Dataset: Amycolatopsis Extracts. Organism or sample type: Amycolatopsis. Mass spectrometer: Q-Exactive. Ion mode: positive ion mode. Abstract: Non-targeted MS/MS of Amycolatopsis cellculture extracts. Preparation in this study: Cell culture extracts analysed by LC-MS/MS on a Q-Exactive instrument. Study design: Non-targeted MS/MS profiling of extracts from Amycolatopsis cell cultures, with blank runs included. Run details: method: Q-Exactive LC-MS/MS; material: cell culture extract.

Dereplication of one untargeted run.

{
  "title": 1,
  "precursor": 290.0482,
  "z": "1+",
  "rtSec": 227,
  "peakList": [[244.0428, 999, "C13H10NO2S+"], [290.0480, 930, "precursor"], [216.0118, 106, "C11H6NO2S+"], [227.0164, 56, "C13H7O2S+"], [160.0395, 39], [210.0553, 36]]
}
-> C14H12NO4S+; most likely C14H11NO4S as [M+H]+. No structure assigned.

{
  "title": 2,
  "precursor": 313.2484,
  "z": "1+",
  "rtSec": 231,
  "peakList": [[140.1434, 999, "C9H18N+"], [200.1646, 514, "C11H22NO2+"], [313.2480, 461, "precursor"], [98.0965, 140, "C6H12N+"], [211.1805, 79, "C12H23N2O+"], [84.0809, 72, "C5H10N+"], [144.1020, 59, "C7H14NO2+"], [155.1179, 35], [257.1859, 31]]
}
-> Ion formula C17H33N2O3+; adduct and structure open. Likely class: Carboxylic acids and derivatives.

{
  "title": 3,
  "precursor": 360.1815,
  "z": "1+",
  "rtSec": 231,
  "peakList": [[270.1487, 999, "C17H20NO2+"], [282.1483, 987, "C18H20NO2+"], [300.1593, 945, "C18H22NO3+"], [360.1815, 742, "precursor"], [296.1646, 404, "C19H22NO2+"], [258.1487, 363, "C16H20NO2+"], [254.1538, 348, "C17H20NO+"], [254.2477, 341], [168.0808, 304, "C12H10N+"], [103.0392, 301, "C4H7O3+"], [314.1769, 272, "C19H24NO3+"], [214.0860, 195, "C13H12NO2+"], [156.0811, 169, "C11H10N+"], [324.1590, 153, "C20H22NO3+"], [198.0916, 146, "C13H12NO+"], [342.1710, 136, "C20H24NO4+"], [155.0730, 86], [224.1441, 83, "C16H18N+"], [296.2569, 80], [145.0495, 69, "C6H9O4+"], [85.0285, 67, "C4H5O2+"], [212.1433, 59, "C15H18N+"]]
}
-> C20H26NO5+; most likely C20H25NO5 as [M+H]+. No structure assigned.

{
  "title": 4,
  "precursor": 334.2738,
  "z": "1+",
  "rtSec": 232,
  "peakList": [[334.2736, 999, "precursor"], [91.0543, 378, "C7H7+"], [242.2116, 227, "C14H28NO2+"]]
}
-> C21H36NO2+; most likely C21H36NO2 as [M]+. No structure assigned.
Candidates for C21H36NO2 [M]+, with the chance of each: C[N+](C)(CCCCCCCCCCCC(=O)O)Cc1ccccc1 (in silico) (0.23); something else (0.77)

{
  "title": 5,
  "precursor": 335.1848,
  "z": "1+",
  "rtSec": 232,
  "peakList": [[289.1796, 999, "C18H25O3+"], [243.1743, 696, "C17H23O+"], [335.1840, 278, "precursor"], [225.1638, 187, "C17H21+"], [271.1693, 119, "C18H23O2+"], [215.1796, 89, "C16H23+"], [95.0856, 51, "C7H11+"]]
}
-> C19H27O5+; most likely C19H26O5 as [M+H]+. No structure assigned.

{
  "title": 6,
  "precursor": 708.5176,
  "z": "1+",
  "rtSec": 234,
  "peakList": [[567.4987, 999, "C35H67O5+"], [95.0856, 116, "C7H11+"], [81.0701, 101, "C6H9+"], [97.1012, 94, "C7H13+"], [109.1013, 88, "C8H13+"], [85.1013, 80, "C6H13+"], [83.0856, 76, "C6H11+"], [313.2724, 66], [327.2888, 37]]
}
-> Ion formula C37H75NO9P+; adduct and structure open. Likely class: Glycerophospholipids.

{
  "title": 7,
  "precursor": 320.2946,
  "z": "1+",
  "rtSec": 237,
  "peakList": [[320.2941, 999, "precursor"], [91.0543, 267, "C7H7+"], [228.2324, 189, "C14H30NO+"], [212.2379, 28, "C14H30N+"], [302.2480, 16]]
}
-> C21H38NO+; most likely C21H38NO as [M]+. No structure assigned. Likely class: Benzene and substituted derivatives.
Candidates for C21H38NO [M]+, with the chance of each: benzyl-(12-hydroxydodecyl)-dimethylazanium, C[N+](C)(CCCCCCCCCCCCO)Cc1ccccc1 (0.48); benzyl-(2-hydroxydodecyl)-dimethylazanium, CCCCCCCCCCC(O)C[N+](C)(C)Cc1ccccc1 (0.12); benzyl-(11-hydroxydodecyl)-dimethylazanium, CC(O)CCCCCCCCCC[N+](C)(C)Cc1ccccc1 (0.10); something else (0.30)

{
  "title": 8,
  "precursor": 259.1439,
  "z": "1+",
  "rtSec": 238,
  "peakList": [[242.1177, 999, "C15H16NO2+"], [209.1173, 226], [215.1279, 213], [200.1072, 151, "C13H14NO+"], [125.0963, 61, "C8H13O+"], [215.1539, 56, "C14H19N2+"], [198.1274, 56, "C14H16N+"], [172.1122, 48, "C12H14N+"], [97.1013, 45, "C7H13+"], [186.1281, 38], [197.1178, 34]]
}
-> Ion formula C15H19N2O2+; adduct and structure open. Likely class: Indoles and derivatives.

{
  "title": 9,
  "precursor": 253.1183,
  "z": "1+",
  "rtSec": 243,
  "peakList": [[207.1129, 999, "C11H15N2O2+"], [86.0965, 372, "C5H12N+"], [253.1187, 123, "precursor"], [140.0343, 91, "C6H6NO3+"], [137.0234, 47, "C7H5O3+"], [151.0504, 45, "C7H7N2O2+"], [112.0394, 34]]
}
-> C12H17N2O4+; most likely C12H16N2O4 as [M+H]+. No structure assigned. Likely class: Carboxylic acids and derivatives.
Candidates for C12H16N2O4 [M+H]+, with the chance of each: CCC(C)C(NC(=O)c1ncccc1O)C(=O)O (0.16); something else (0.84)

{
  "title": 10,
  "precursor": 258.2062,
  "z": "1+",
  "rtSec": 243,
  "peakList": [[240.1959, 999, "C14H26NO2+"], [194.1904, 228, "C13H24N+"], [95.0856, 109, "C7H11+"], [177.1638, 97, "C13H21+"], [240.2673, 75], [121.1012, 63, "C9H13+"], [81.0701, 58, "C6H9+"], [195.1747, 55, "C13H23O+"], [97.1012, 55, "C7H13+"], [212.2006, 50, "C13H26NO+"], [222.1855, 50, "C14H24NO+"], [83.0857, 43, "C6H11+"], [135.1169, 40], [138.1280, 37]]
}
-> C14H28NO3+; most likely C14H27NO3 as [M+H]+. No structure assigned.
Candidates for C14H27NO3 [M+H]+, with the chance of each: 14-amino-14-oxotetradecanoic acid, NC(=O)CCCCCCCCCCCCC(=O)O (in silico) (0.12); 14-amino-7-oxotetradecanoic acid, NCCCCCCCC(=O)CCCCCC(=O)O (0.06); something else (0.82)

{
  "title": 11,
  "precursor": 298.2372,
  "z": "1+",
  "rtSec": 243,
  "peakList": [[210.2218, 999, "C14H28N+"], [256.2271, 324, "C15H30NO2+"], [252.2322, 284, "C16H30NO+"], [97.1012, 120, "C7H13+"], [298.2371, 79, "precursor"], [193.1951, 76, "C14H25+"], [95.0856, 70, "C7H11+"], [81.0701, 70, "C6H9+"], [111.1169, 67, "C8H15+"], [109.1012, 61, "C8H13+"], [123.1169, 55, "C9H15+"], [83.0857, 47, "C6H11+"], [137.1325, 46, "C10H17+"]]
}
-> C17H32NO3+; most likely C17H31NO3 as [M+H]+. No structure assigned.

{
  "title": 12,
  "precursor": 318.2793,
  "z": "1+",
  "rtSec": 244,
  "peakList": [[318.2791, 999, "precursor"], [91.0543, 353, "C7H7+"], [226.2169, 246, "C14H28NO+"], [258.0229, 33]]
}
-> Ion formula C21H36NO+; adduct and structure open.

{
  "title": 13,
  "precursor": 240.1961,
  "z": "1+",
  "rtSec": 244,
  "peakList": [[240.1960, 999, "precursor"], [138.0914, 704, "C8H12NO+"], [194.1907, 389, "C13H24N+"], [95.0856, 202, "C7H11+"], [81.0700, 164, "C6H9+"], [121.1012, 163, "C9H13+"], [177.1639, 157, "C13H21+"], [135.1170, 143, "C10H15+"], [109.1011, 132, "C8H13+"], [107.0858, 125, "C8H11+"], [97.1012, 123, "C7H13+"], [223.1691, 120, "C14H23O2+"], [83.0857, 71, "C6H11+"], [212.2001, 63, "C13H26NO+"], [110.0968, 63, "C7H12N+"], [163.1485, 63, "C12H19+"], [97.0649, 61, "C6H9O+"], [166.0858, 52], [93.0700, 49, "C7H9+"], [138.1281, 47, "C9H16N+"], [111.0803, 41, "C7H11O+"], [205.1591, 39, "C14H21O+"]]
}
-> Ion formula C14H26NO2+; adduct and structure open.

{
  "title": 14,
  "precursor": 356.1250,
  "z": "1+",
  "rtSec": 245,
  "peakList": [[310.1182, 999, "C17H16N3O3+"], [338.1136, 488, "C18H16N3O4+"], [213.0662, 226, "C12H9N2O2+"], [292.1080, 188, "C17H14N3O2+"], [264.1133, 178, "C16H14N3O+"], [356.1245, 172, "precursor"], [185.0713, 153, "C11H9N2O+"], [249.1846, 36]]
}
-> C18H18N3O5+; most likely C18H17N3O5 as [M+H]+. No structure assigned.

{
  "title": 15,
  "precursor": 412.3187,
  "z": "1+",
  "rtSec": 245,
  "peakList": [[140.1435, 999, "C9H18N+"], [253.2274, 621, "C15H29N2O+"], [281.2224, 171, "C16H29N2O2+"], [299.2326, 96, "C16H31N2O3+"], [412.3200, 62, "precursor"]]
}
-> Ion formula C22H42N3O4+; adduct and structure open. Likely class: Carboxylic acids and derivatives.

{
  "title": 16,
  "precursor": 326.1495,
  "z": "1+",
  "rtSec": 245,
  "peakList": [[213.0661, 999, "C12H9N2O2+"], [280.1440, 851, "C17H18N3O+"], [185.0711, 641, "C11H9N2O+"], [326.1501, 467, "precursor"], [171.0806, 234, "C12H11O+"], [280.0424, 181], [211.1120, 77, "C15H15O+"], [247.0622, 40], [149.0232, 37], [237.8157, 36], [212.0808, 36], [184.0752, 35], [124.0122, 33], [263.1681, 33]]
}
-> C18H20N3O3+; most likely C18H19N3O3 as [M+H]+. No structure assigned.
Candidates for C18H19N3O3 [M+H]+, with the chance of each: CCC(C)C(NC(=O)c1cc2c(cn1)[nH]c1ccccc12)C(=O)O (0.05); CC(C)CC(NC(=O)c1nccc2c1[nH]c1ccccc12)C(=O)O (in silico) (0.04); CC(C)CC(NC(=O)c1cc2c(cn1)[nH]c1ccccc12)C(=O)O (0.03); something else (0.88)

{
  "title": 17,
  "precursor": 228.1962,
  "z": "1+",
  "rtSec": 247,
  "peakList": [[95.0856, 999, "C7H11+"], [175.1483, 856, "C13H19+"], [109.1013, 680, "C8H13+"], [81.0701, 408, "C6H9+"], [83.0858, 388, "C6H11+"], [193.1587, 331, "C13H21O+"], [97.1013, 301, "C7H13+"], [133.1011, 213, "C10H13+"], [119.0856, 194, "C9H11+"], [228.1965, 173, "precursor"], [151.1486, 146, "C11H19+"], [147.1167, 120, "C11H15+"], [211.1691, 120, "C13H23O2+"], [97.0648, 104, "C6H9O+"], [111.0805, 103, "C7H11O+"], [93.0701, 96, "C7H9+"], [137.0961, 95], [149.1329, 79, "C11H17+"], [85.0650, 77, "C5H9O+"], [163.9402, 75], [186.9563, 74], [105.0701, 71, "C8H9+"]]
}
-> Ion formula C13H26NO2+; adduct and structure open. Likely class: Fatty Acyls.

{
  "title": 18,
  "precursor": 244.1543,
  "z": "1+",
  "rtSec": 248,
  "peakList": [[170.0813, 999, "C8H12NO3+"], [244.1543, 662, "precursor"], [226.1440, 624, "C12H20NO3+"], [116.1071, 315, "C6H14NO+"], [142.0863, 275, "C7H12NO2+"], [152.0709, 243], [111.0442, 153, "C6H7O2+"], [170.1172, 99, "C9H16NO2+"], [124.0758, 80, "C7H10NO+"], [101.0596, 72, "C5H9O2+"], [129.0545, 56, "C6H9O3+"], [209.1534, 50], [226.1790, 43]]
}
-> Ion formula C12H22NO4+; adduct and structure open.

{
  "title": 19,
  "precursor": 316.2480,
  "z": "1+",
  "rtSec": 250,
  "peakList": [[210.2220, 999, "C14H28N+"], [252.2325, 460, "C16H30NO+"], [256.2274, 318, "C15H30NO2+"], [298.2373, 257, "C17H32NO3+"], [95.0855, 87, "C7H11+"], [81.0702, 82, "C6H9+"], [188.0791, 62], [228.2318, 56, "C14H30NO+"], [109.1014, 54, "C8H13+"], [123.1170, 52, "C9H15+"], [97.1014, 33]]
}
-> Ion formula C17H34NO4+; adduct and structure open. Likely class: Carboxylic acids and derivatives.

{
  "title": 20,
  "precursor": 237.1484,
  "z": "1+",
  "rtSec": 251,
  "peakList": [[179.1068, 999, "C11H15O2+"], [125.0962, 648, "C8H13O+"], [177.1276, 301, "C12H17O+"], [107.0856, 286, "C8H11+"], [137.0962, 280, "C9H13O+"], [219.1387, 224, "C14H19O2+"], [159.1172, 203, "C12H15+"], [201.1275, 177, "C14H17O+"], [161.0963, 174, "C11H13O+"], [237.1485, 154, "precursor"], [83.0857, 113, "C6H11+"], [139.0758, 102, "C8H11O2+"], [123.0805, 98, "C8H11O+"], [195.1380, 89, "C12H19O2+"], [109.1016, 87, "C8H13+"], [173.1326, 83, "C13H17+"], [133.1017, 78, "C10H13+"], [191.1427, 58, "C13H19O+"], [111.0442, 49, "C6H7O2+"], [149.1326, 47, "C11H17+"], [135.1171, 37], [121.1013, 33]]
}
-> Ion formula C14H21O3+; adduct and structure open.

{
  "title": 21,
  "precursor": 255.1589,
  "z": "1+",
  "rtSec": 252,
  "peakList": [[195.1381, 999, "C12H19O2+"], [109.1013, 147, "C8H13+"], [255.1575, 117, "precursor"], [139.0753, 113, "C8H11O2+"], [151.1483, 98, "C11H19+"], [149.1327, 96, "C11H17+"], [167.1433, 71, "C11H19O+"], [137.0962, 63, "C9H13O+"], [125.0962, 48, "C8H13O+"], [95.0856, 41, "C7H11+"], [191.1434, 40], [193.1587, 37], [135.0806, 31]]
}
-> Ion formula C14H23O4+; adduct and structure open.

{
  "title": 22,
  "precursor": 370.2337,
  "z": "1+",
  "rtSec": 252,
  "peakList": [[211.1444, 999, "C11H19N2O2+"], [143.0816, 336, "C6H11N2O2+"], [86.0966, 314, "C5H12N+"], [124.0871, 234, "C6H10N3+"], [225.1599, 193, "C12H21N2O2+"], [157.0974, 97, "C7H13N2O2+"], [239.1396, 93, "C12H19N2O3+"], [370.2350, 91, "precursor"], [334.2350, 70], [324.2300, 44, "C17H30N3O3+"]]
}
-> Tentative composition C18H32N3O5+.

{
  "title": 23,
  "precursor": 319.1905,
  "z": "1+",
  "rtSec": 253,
  "peakList": [[319.1897, 999, "precursor"], [273.1851, 581, "C18H25O2+"], [255.1743, 390, "C18H23O+"], [291.1956, 226, "C18H27O3+"], [211.1479, 148, "C16H19+"], [227.1796, 136, "C17H23+"], [245.1899, 131, "C17H25O+"], [301.1800, 122, "C19H25O3+"], [81.0700, 102, "C6H9+"], [95.0858, 99, "C7H11+"], [153.0543, 51, "C8H9O3+"], [93.0699, 46, "C7H9+"], [217.1222, 45, "C14H17O2+"], [283.1682, 44, "C19H23O2+"], [163.1121, 44, "C11H15O+"], [171.1163, 44, "C13H15+"], [159.1170, 39, "C12H15+"], [258.9913, 37], [123.0808, 34, "C8H11O+"], [203.1044, 34], [237.1639, 34, "C18H21+"], [107.0859, 33, "C8H11+"]]
}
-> Ion formula C19H27O4+; adduct and structure open.

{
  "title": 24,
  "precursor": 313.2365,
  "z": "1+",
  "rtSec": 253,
  "peakList": [[295.2263, 999, "C18H31O3+"], [277.2161, 746, "C18H29O2+"], [141.1275, 503, "C9H17O+"], [97.0649, 449, "C6H9O+"], [99.0804, 257, "C6H11O+"], [121.1012, 252, "C9H13+"], [169.1224, 226, "C10H17O2+"], [95.0855, 206, "C7H11+"], [248.9005, 196], [109.1012, 115, "C8H13+"], [119.0856, 105, "C9H11+"], [151.1123, 105, "C10H15O+"], [111.0805, 99, "C7H11O+"], [81.0701, 96, "C6H9+"], [123.0805, 96, "C8H11O+"], [107.0857, 93, "C8H11+"], [137.0961, 89, "C9H13O+"], [135.1166, 87, "C10H15+"], [163.1117, 87, "C11H15O+"], [266.9109, 76], [192.9118, 76], [93.0699, 75, "C7H9+"]]
}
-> Ion formula C18H33O4+; adduct and structure open.

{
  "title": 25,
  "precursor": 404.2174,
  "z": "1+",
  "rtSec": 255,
  "peakList": [[211.1442, 999, "C11H19N2O2+"], [245.1281, 256, "C14H17N2O2+"], [86.0967, 232, "C5H12N+"], [120.0810, 218, "C8H10N+"], [143.0816, 61, "C6H11N2O2+"], [154.0863, 60, "C8H12NO2+"], [180.1749, 54, "C12H22N+"], [239.1392, 43, "C12H19N2O3+"], [259.1435, 42, "C15H19N2O2+"], [404.2164, 36, "precursor"], [358.2120, 35], [171.1134, 35], [157.0969, 31], [87.0444, 31]]
}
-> Ion formula C21H30N3O5+; adduct and structure open.
